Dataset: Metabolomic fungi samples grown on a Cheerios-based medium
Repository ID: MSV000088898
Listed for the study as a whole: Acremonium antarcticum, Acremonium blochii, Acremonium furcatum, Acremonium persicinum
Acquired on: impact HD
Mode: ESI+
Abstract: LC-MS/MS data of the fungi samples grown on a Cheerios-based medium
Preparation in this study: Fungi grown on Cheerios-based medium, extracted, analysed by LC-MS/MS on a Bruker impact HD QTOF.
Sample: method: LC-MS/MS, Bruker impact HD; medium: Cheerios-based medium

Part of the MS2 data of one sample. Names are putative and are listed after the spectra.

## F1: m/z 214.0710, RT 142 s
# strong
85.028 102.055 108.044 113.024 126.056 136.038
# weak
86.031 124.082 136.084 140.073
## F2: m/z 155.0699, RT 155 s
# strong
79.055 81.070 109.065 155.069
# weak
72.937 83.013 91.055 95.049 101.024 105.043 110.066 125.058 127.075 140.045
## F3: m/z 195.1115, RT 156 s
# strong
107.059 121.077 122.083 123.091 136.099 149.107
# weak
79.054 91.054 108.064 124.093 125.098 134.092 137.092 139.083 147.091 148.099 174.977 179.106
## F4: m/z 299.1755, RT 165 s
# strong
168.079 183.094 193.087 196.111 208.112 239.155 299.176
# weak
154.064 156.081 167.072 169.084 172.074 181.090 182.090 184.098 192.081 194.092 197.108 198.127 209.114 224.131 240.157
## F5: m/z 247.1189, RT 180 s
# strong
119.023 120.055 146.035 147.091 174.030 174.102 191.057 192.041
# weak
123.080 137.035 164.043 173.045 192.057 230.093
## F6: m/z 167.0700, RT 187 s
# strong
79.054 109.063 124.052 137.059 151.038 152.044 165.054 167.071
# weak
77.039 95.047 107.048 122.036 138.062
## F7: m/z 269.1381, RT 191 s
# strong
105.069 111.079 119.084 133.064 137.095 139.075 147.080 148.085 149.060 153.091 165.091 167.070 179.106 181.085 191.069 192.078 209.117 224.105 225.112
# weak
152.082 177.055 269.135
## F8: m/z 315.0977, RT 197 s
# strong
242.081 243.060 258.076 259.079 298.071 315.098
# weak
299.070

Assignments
F1 (214.0710): The ion is C9H12NO5+.
Peaks:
85.028 = C4H5O2+
102.055 = C4H8NO2+
108.044 = C6H6NO+
113.024 = C5H5O3+
136.038 = C7H6NO2+ loss of C2H6O3
Structure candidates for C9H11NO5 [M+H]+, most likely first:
COC(=O)C=CC(=O)NC1CCOC1=O (in silico) (18%)
none of these (82%)
F2 (155.0699): Ion C8H11O3+, likely [M+H]+ of C8H10O3; structure open.
Peaks:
79.055 = C6H7+ loss of C2H4O3
81.070 = C6H9+ loss of C2H2O3
83.013 = C4H3O2+ loss of C4H8O
91.055 = C7H7+ loss of CH2O2 + H2O
95.049 = C6H7O+ loss of C2H4O2
101.024 = C4H5O3+ loss of C4H6
109.065 = C7H9O+ loss of CH2O2
125.058 = C7H9O2+ loss of CH2O
127.075 = C7H11O2+ loss of CO
155.069 = C8H11O3+ precursor
Structure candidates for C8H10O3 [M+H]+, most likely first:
4-hydroxy-3,5,6-trimethyl-2H-pyran-2-one, Cc1oc(=O)c(C)c(O)c1C (30%)
3-hydroxy-2,5,6-trimethylpyran-4-one, Cc1oc(C)c(O)c(=O)c1C (6%)
Marilactone, CCc1cc(O)c(C)c(=O)o1 (4%)
none of these (60%)
F3 (195.1115): Ion C10H15N2O2+, likely [M+H]+ of C10H14N2O2; structure open.
Peaks:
79.054 = C6H7+
91.054 = C7H7+
107.059 = C6H7N2+ loss of C4H8O2
121.077 = C7H9N2+ loss of C3H6O2
123.091 = C7H11N2+ loss of C3H4O2
147.091 = C9H11N2+ loss of CH4O2
149.107 = C9H13N2+ loss of CH2O2
Structure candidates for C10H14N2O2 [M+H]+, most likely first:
4-(5,6-dimethylpyrazin-2-yl)butanoic acid, Cc1ncc(CCCC(=O)O)nc1C (10%)
Cc1cnc(C)c(CCCC(=O)O)n1 (in silico) (7%)
Cc1cnc(CCCC(=O)O)c(C)n1 (in silico) (4%)
none of these (79%)
F4 (299.1755): [M+H]+, C18H22N2O2, CC(=O)OC1C(C)CN(C)C2Cc3c[nH]c4cccc(c34)C12, Roquefortine A [level 2].
Peaks:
154.064 = C11H8N+
156.081 = C11H10N+
168.079 = C12H10N+
172.074 = C11H10NO+
196.111 = C14H14N+
197.108 = C13H13N2+
198.127 = C14H16N+
208.112 = C15H14N+ loss of C3H9NO2
239.155 = C16H19N2+ (*C1C(C)CN(C)C2Cc3c[nH]c4cccc(c34)C12)
299.176 = C18H23N2O2+ precursor
F5 (247.1189): Tentative composition C12H15N4O2+.
Peaks:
120.055 = C6H6N3+
123.080 = C8H11O+
137.035 = C6H5N2O2+
146.035 = C7H4N3O+
147.091 = C9H11N2+
173.045 = C8H5N4O+ loss of C4H10O
174.102 = C10H12N3+ loss of C2H3NO2
191.057 = C8H7N4O2+ loss of C4H8
230.093 = C12H12N3O2+ loss of NH3
F6 (167.0700): The ion is C9H11O3+.
Peaks:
77.039 = C6H5+ loss of C3H6O3
79.054 = C6H7+ loss of C3H4O3
107.048 = C7H7O+ loss of C2H4O2
109.063 = C7H9O+ loss of C2H2O2
151.038 = C8H7O3+ loss of CH4
167.071 = C9H11O3+ precursor
F7 (269.1381): Ion C14H21O5+, likely [M+H]+ of C14H20O5; structure open.
Peaks:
105.069 = C8H9+
119.084 = C9H11+
133.064 = C9H9O+
137.095 = C9H13O+
139.075 = C8H11O2+
147.080 = C10H11O+
149.060 = C9H9O2+
153.091 = C9H13O2+
165.091 = C10H13O2+
167.070 = C9H11O3+
179.106 = C11H15O2+ loss of C3H6O3
181.085 = C10H13O3+ loss of C4H8O2
191.069 = C11H11O3+ loss of C3H10O2
209.117 = C12H17O3+ loss of C2H4O2
225.112 = C12H17O4+ loss of C2H4O
269.135 = C14H21O5+ precursor
Structure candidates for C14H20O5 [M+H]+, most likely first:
COc1cc(C(C)=CC(C)(O)C(C)O)oc(=O)c1C (12%)
Chenopodolan A, COC1=C(C)OC2OC(C)=CC(C(C)(O)C(C)O)=C12 (8%)
COc1c(C)c(C=CC(C)(O)C(C)O)oc(=O)c1C (in silico) (5%)
none of these (75%)
F8 (315.0977): C16H15N2O5+ fits the precursor and fragments; [M+H]+ of C16H14N2O5. Structure not assigned.
Peaks:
242.081 = C14H12NO3+ loss of C2H3NO2
258.076 = C14H12NO4+ loss of C2H3NO
298.071 = C16H12NO5+ loss of NH3
315.098 = C16H15N2O5+ precursor
